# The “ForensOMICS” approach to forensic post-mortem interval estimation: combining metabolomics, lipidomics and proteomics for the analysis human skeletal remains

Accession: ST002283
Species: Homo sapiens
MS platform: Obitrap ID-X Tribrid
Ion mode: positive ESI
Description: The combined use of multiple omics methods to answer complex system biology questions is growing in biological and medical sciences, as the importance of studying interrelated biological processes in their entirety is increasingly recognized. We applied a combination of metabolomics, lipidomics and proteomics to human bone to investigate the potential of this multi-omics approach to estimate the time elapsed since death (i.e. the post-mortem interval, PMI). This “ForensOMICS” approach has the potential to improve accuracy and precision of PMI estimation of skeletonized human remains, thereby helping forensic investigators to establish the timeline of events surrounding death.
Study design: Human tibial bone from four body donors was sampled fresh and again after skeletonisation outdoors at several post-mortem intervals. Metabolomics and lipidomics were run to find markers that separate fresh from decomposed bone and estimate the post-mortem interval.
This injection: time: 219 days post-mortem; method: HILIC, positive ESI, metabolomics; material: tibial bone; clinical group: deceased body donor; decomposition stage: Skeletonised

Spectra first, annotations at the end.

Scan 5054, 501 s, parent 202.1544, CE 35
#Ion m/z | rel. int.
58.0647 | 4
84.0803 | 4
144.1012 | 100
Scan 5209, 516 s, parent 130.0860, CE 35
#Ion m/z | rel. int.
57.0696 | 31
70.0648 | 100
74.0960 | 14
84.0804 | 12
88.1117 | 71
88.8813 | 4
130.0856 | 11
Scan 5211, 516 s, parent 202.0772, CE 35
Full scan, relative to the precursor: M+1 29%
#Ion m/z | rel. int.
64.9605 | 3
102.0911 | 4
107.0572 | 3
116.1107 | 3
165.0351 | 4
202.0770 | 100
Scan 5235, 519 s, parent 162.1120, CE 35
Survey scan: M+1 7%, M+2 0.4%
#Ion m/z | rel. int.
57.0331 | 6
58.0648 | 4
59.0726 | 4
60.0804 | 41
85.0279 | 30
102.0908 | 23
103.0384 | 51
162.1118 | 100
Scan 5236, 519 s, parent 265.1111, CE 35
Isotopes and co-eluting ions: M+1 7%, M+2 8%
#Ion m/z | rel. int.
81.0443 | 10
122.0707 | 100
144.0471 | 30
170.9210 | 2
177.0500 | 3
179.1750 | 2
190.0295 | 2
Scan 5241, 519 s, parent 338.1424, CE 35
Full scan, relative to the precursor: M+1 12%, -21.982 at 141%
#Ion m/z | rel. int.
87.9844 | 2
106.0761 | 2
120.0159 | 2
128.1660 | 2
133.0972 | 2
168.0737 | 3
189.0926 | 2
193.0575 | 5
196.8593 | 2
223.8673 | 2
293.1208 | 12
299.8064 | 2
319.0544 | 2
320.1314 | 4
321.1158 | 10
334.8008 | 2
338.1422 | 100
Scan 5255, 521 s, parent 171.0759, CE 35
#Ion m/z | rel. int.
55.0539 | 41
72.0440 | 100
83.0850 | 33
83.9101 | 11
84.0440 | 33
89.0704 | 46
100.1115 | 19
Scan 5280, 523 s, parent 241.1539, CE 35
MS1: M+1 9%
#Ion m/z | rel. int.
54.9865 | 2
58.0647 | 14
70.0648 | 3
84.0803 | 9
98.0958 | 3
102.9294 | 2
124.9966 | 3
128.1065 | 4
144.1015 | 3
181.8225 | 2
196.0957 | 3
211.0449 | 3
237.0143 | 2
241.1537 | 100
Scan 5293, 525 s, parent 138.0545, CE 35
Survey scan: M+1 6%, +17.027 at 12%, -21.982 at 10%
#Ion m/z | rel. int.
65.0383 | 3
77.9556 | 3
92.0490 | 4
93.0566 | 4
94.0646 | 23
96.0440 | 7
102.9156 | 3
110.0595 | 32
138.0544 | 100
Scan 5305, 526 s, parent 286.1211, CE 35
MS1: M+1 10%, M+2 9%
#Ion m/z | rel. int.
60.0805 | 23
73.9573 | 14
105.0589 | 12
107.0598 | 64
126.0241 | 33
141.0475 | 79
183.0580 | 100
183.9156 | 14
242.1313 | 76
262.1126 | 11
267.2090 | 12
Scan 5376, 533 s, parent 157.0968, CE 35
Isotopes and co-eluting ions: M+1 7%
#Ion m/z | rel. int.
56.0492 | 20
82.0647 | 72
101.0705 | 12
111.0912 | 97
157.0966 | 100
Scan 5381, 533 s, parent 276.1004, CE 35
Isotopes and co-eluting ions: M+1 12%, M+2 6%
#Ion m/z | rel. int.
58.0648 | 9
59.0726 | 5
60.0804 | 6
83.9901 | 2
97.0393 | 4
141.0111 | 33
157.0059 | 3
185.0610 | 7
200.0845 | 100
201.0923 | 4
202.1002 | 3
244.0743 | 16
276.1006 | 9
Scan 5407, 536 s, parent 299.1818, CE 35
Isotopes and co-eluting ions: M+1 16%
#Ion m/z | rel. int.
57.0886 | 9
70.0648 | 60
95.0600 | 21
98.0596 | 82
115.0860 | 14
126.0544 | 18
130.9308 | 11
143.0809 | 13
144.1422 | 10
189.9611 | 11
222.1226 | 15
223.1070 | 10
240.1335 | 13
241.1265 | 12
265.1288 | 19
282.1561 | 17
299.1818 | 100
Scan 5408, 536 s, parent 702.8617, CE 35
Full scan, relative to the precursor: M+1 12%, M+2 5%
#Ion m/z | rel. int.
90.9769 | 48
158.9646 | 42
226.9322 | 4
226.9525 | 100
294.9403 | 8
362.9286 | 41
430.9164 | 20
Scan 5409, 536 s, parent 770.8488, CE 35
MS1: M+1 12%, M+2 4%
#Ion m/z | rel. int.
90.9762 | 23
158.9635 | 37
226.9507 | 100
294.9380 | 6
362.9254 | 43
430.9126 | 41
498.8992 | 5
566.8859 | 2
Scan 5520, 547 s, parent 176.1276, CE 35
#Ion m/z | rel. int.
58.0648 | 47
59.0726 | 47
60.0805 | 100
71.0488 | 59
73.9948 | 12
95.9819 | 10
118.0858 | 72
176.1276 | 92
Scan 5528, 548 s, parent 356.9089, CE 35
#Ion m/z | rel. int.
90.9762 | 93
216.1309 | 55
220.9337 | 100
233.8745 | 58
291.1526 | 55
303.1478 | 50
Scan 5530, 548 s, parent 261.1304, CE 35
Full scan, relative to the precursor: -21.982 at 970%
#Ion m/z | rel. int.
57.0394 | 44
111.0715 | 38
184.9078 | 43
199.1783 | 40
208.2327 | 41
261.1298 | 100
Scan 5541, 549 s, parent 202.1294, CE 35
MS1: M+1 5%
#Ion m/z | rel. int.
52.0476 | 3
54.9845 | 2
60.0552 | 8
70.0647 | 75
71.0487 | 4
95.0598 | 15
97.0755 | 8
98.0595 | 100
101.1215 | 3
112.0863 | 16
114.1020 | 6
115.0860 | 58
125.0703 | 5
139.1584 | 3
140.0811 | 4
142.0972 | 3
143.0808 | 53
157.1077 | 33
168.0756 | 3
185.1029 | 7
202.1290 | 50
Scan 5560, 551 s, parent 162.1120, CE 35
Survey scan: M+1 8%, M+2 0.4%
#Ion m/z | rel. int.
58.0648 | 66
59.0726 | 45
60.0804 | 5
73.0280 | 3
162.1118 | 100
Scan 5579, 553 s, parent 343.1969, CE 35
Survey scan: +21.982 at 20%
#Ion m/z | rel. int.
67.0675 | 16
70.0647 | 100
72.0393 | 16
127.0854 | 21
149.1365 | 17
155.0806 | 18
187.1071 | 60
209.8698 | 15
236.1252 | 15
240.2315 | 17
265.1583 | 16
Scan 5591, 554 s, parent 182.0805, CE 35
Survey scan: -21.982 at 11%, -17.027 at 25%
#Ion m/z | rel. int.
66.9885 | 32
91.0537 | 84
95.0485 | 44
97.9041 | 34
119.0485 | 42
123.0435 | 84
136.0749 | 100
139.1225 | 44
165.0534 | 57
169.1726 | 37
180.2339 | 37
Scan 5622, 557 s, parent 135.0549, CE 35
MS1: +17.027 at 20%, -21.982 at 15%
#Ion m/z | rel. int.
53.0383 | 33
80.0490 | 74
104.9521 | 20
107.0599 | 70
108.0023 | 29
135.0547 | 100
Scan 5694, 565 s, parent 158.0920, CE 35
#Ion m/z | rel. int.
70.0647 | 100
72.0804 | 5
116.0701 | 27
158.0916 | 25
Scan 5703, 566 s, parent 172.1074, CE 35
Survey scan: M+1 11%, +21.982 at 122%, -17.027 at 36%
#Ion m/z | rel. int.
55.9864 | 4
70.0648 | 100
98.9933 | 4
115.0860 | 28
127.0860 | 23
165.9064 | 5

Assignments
5054 (202.1544): The ion is C9H20N3O2+.
Peaks:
- 58.0647 = C3H8N+
- 84.0803 = C5H10N+
- 144.1012 = C7H14NO2+ (loss of C2H6N2)
5209 (130.0860): Ion C6H12NO2+, likely [M+H]+ of C6H11NO2; structure open. Confidence 0.93.
Structure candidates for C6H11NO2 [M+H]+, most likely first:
- 2-iminohexanoic acid, CCCCC(=N)C(=O)O 4%
- 2-imino-3-methylpentanoic acid, CCC(C)C(=N)C(=O)O 4%
- Pipecolic acid, O=C(O)C1CCCCN1 3%
- other 89%
Peaks:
- 57.0696 = C4H9+ (loss of C2H3NO2)
- 70.0648 = C4H8N+ (loss of C2H4O2)
- 74.0960 = C4H12N+ (loss of C2O2)
- 84.0804 = C5H10N+ (loss of CH2O2)
- 130.0856 = precursor
5211 (202.0772): No confident match or formula.
5235 (162.1120): The ion is C7H16NO3+. Class: Organonitrogen compounds.
Peaks:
- 57.0331 = C3H5O+
- 58.0648 = C3H8N+
- 60.0804 = C3H10N+
- 85.0279 = C4H5O2+ (loss of C3H11NO)
- 102.0908 = C5H12NO+ (loss of C2H4O2)
- 103.0384 = C4H7O3+ (loss of C3H9N)
- 162.1118 = precursor
5236 (265.1111): The ion is C12H17N4OS+.
Peaks:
- 81.0443 = C4H5N2+
- 122.0707 = C6H8N3+
- 144.0471 = C6H10NOS+
5241 (338.1424): Ion C12H21N5NaO5+, likely [M+Na]+ of C12H21N5O5; structure open.
Structure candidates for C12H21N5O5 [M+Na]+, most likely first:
- N2-Acetyl-glutaminyl-glutamamide, CC(=O)NC(CCC(N)=O)C(=O)NC(CCC(N)=O)C(N)=O 38%
- other 62%
Peaks:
- 120.0159 = C3H3N3NaO+
- 168.0737 = C5H11N3NaO2+
- 193.0575 = C7H10N2NaO3+
- 293.1208 = C11H18N4NaO4+ (loss of CH3NO)
- 320.1314 = C12H19N5NaO4+ (loss of H2O)
- 321.1158 = C12H18N4NaO5+ (loss of NH3)
- 338.1422 = precursor
5255 (171.0759): The ion is C7H11N2O3+.
Peaks:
- 55.0539 = C4H7+
- 72.0440 = C3H6NO+ (loss of C4H5NO2)
- 83.0850 = C6H11+ (loss of CN2O3)
- 84.0440 = C4H6NO+ (loss of C3H5NO2)
- 89.0704 = C3H9N2O+ (loss of C4H2O2)
5280 (241.1539): The ion is C12H21N2O3+. Class: Carboxylic acids and derivatives. Confidence 1.00.
Structure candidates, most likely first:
- N,N-dimethyl-prolyl-proline, C[N+]1(C)CCCC1C(=O)N1CCCC1C(=O)O as [M]+ 30%
- CN(C)CCC=CC(=O)N1CCCC1C(=O)O as [M+H]+ (in silico) 3%
- other 67%
Peaks:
- 58.0647 = C3H8N+
- 70.0648 = C4H8N+
- 84.0803 = C5H10N+
- 98.0958 = C6H12N+
- 128.1065 = C7H14NO+
- 144.1015 = C7H14NO2+ (loss of C5H7NO)
- 196.0957 = C10H14NO3+ (loss of C2H7N)
- 241.1537 = precursor
5293 (138.0545): The ion is C7H8NO2+. Class: Pyridines and derivatives.
Peaks:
- 65.0383 = C5H5+ (loss of C2H3NO2)
- 92.0490 = C6H6N+ (loss of CH2O2)
- 93.0566 = C6H7N+•
- 94.0646 = C6H8N+ (loss of CO2)
- 96.0440 = C5H6NO+ (loss of C2H2O)
- 110.0595 = C6H8NO+ (loss of CO)
- 138.0544 = precursor
5305 (286.1211): Tentative composition C12H20N3O3S+. Confidence 0.86.
Peaks:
- 60.0805 = C3H10N+
- 107.0598 = C6H7N2+
- 126.0241 = C5H6N2S+•
- 141.0475 = C6H9N2S+
- 183.0580 = C8H11N2OS+
- 242.1313 = C11H20N3OS+ (loss of CO2)
5376 (157.0968): The ion is C7H13N2O2+. May be an in-source fragment. Confidence 1.00.
Peaks:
- 56.0492 = C3H6N+
- 82.0647 = C5H8N+ (loss of C2H5NO2)
- 101.0705 = C4H9N2O+ (loss of C3H4O)
- 111.0912 = C6H11N2+ (loss of CH2O2)
- 157.0966 = precursor
5381 (276.1004): Formula only (level 4): C10H17N3O4S, [M+H]+.
Peaks:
- 58.0648 = C3H8N+
- 60.0804 = C3H10N+
- 141.0111 = C5H5N2OS+
- 200.0845 = C8H14N3OS+ (loss of C2H4O3)
- 244.0743 = C9H14N3O3S+ (loss of CH4O)
- 276.1006 = precursor
5407 (299.1818): Ion C12H23N6O3+, likely [M+H]+ of C12H22N6O3; structure open.
Structure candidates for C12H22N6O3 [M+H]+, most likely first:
- NC(=O)C(CCCN=C(N)N)NC(=O)CN1CCCC1=O (in silico) 9%
- NC(=O)C(CCCN=C(N)N)NC(=O)C1CCCN1C=O (in silico) 5%
- other 86%
Peaks:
- 70.0648 = C4H8N+
- 95.0600 = C5H7N2+
- 98.0596 = C5H8NO+
- 115.0860 = C5H11N2O+
- 126.0544 = C6H8NO2+
- 143.0809 = C6H11N2O2+
- 222.1226 = C11H16N3O2+ (loss of CH7N3O)
- 240.1335 = C11H18N3O3+ (loss of CH5N3)
- 299.1818 = precursor
5408 (702.8617): No confident match or formula.
5409 (770.8488): No confident match or formula.
5520 (176.1276): The ion is C8H18NO3+. Class: Carboxylic acids and derivatives.
Peaks:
- 58.0648 = C3H8N+
- 60.0805 = C3H10N+
- 71.0488 = C4H7O+
- 118.0858 = C5H12NO2+ (loss of C3H6O)
- 176.1276 = precursor
5528 (356.9089): No annotation.
5530 (261.1304): Unknown.
5541 (202.1294): Ion C7H16N5O2+, likely [M+H]+ of C7H15N5O2; structure open. Class: Carboxylic acids and derivatives.
Structure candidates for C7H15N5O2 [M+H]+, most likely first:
- NC(N)=NCCCC(N)C(=O)NC=O (in silico) 8%
- 5-(diaminomethylideneamino)-2-formamidopentanamide, NC(=O)C(CCCN=C(N)N)NC=O (in silico) 7%
- 2-(diaminomethylideneamino)-5-formamidopentanamide, NC(=O)C(CCCNC=O)N=C(N)N 3%
- other 82%
Peaks:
- 70.0647 = C4H8N+
- 71.0487 = C4H7O+
- 95.0598 = C5H7N2+
- 97.0755 = C5H9N2+
- 98.0595 = C5H8NO+
- 112.0863 = C5H10N3+ (loss of C2H6N2O2)
- 114.1020 = C5H12N3+ (loss of C2H4N2O2)
- 115.0860 = C5H11N2O+ (loss of C2H5N3O)
- 125.0703 = C6H9N2O+ (loss of CH7N3O)
- 140.0811 = C6H10N3O+ (loss of CH6N2O)
- 143.0808 = C6H11N2O2+ (loss of CH5N3)
- 157.1077 = C6H13N4O+ (loss of CH3NO)
- 185.1029 = C7H13N4O2+ (loss of NH3)
- 202.1290 = precursor
5560 (162.1120): The ion is C7H16NO3+.
Peaks:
- 58.0648 = C3H8N+
- 60.0804 = C3H10N+
- 162.1118 = precursor
5579 (343.1969): Ion C15H27N4O5+, likely [M+H]+ of C15H26N4O5; structure open. Confidence 0.92.
Structure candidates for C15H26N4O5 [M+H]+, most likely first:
- CC(NC(=O)C1CCCN1C(=O)CNC(=O)C(N)C(C)C)C(=O)O (in silico) 23%
- other 77%
Peaks:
- 70.0647 = C4H8N+
- 127.0854 = C6H11N2O+
- 155.0806 = C7H11N2O2+
- 187.1071 = C8H15N2O3+
- 236.1252 = C11H16N4O2+•
5591 (182.0805): Level 3: C9H11NO3 | [M+H]+ | Tyrosine or isomer | NC(Cc1ccc(O)cc1)C(=O)O.
Peaks:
- 91.0537 = C7H7+ (loss of C2H5NO3)
- 95.0485 = C6H7O+ (loss of C3H5NO2)
- 119.0485 = C8H7O+ (loss of CH5NO2)
- 123.0435 = C7H7O2+ (loss of C2H5NO)
- 136.0749 = C8H10NO+ (loss of CH2O2)
- 165.0534 = C9H9O3+ (loss of NH3)
5622 (135.0549): The ion is C7H7N2O+. Confidence 1.00.
Peaks:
- 53.0383 = C4H5+ (loss of C3H2N2O)
- 80.0490 = C5H6N+ (loss of C2HNO)
- 107.0599 = C6H7N2+ (loss of CO)
- 135.0547 = precursor
5694 (158.0920): Ion C6H12N3O2+, likely [M+H]+ of C6H11N3O2; structure open.
Peaks:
- 70.0647 = C4H8N+ (loss of C2H4N2O2)
- 72.0804 = C4H10N+ (loss of C2H2N2O2)
- 116.0701 = C5H10NO2+ (loss of CH2N2)
- 158.0916 = precursor
5703 (172.1074): Ion C7H14N3O2+, likely [M+H]+ of C7H13N3O2; structure open. Class: Carboxylic acids and derivatives.
Structure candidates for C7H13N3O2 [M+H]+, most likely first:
- 1-(2-aminoacetyl)pyrrolidine-2-carboxamide, NCC(=O)N1CCCC1C(N)=O 25%
- N-(2-aminoacetyl)pyrrolidine-2-carboxamide, NCC(=O)NC(=O)C1CCCN1 3%
- other 72%
Peaks:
- 70.0648 = C4H8N+
- 115.0860 = C5H11N2O+ (loss of C2H3NO)
- 127.0860 = C6H11N2O+ (loss of CH3NO)
